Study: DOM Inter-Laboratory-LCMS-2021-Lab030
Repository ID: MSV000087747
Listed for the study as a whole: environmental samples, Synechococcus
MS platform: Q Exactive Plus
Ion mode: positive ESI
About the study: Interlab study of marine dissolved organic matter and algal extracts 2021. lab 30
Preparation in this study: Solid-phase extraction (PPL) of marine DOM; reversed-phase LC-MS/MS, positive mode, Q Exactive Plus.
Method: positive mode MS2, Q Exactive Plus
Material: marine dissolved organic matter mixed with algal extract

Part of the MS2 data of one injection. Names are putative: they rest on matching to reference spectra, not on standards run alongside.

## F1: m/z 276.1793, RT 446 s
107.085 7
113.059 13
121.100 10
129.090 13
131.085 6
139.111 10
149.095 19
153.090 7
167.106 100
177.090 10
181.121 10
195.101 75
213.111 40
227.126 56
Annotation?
Peaks explained: 227.126 C12H19O4+, 213.111 C11H17O4+, 195.101 C11H15O3+, 167.106 C10H15O2+. Ion formula C13H26NO5+; adduct and structure open.

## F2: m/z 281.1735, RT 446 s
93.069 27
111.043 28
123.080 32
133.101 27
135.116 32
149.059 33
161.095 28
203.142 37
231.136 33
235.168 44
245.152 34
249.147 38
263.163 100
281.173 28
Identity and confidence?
Main product ions: 263.163 C16H23O3+, 249.147 C15H21O3+, 245.152 C16H21O2+, 235.168 C15H23O2+, 231.136 C15H19O2+, 203.142 C14H19O+. Ion formula C16H25O4+; adduct and structure open.

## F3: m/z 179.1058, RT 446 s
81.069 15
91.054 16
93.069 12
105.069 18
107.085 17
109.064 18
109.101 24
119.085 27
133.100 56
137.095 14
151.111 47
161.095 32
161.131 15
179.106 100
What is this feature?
Peaks explained: 151.111 C10H15O+, 133.100 C10H13+. Ion formula C11H15O2+; adduct and structure open.

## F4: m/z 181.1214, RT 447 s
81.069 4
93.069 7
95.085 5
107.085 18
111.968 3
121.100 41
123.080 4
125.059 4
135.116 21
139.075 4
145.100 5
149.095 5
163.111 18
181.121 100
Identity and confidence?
Fragment formulas: 135.116 C10H15+, 121.100 C9H13+, 107.085 C8H11+. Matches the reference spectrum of Dihydroactinidiolide. Formula C11H16O2, ion [M+H]+, structure CC1(C)CCCC2(C)OC(=O)C=C12.

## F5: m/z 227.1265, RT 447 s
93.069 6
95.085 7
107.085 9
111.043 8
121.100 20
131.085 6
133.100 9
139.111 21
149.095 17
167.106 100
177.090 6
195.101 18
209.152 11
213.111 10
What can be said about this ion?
Main product ions: 167.106 C10H15O2+, 139.111 C9H15O+, 121.100 C9H13+. Ion C12H19O4+, likely [M+H]+ of C12H18O4; structure open.
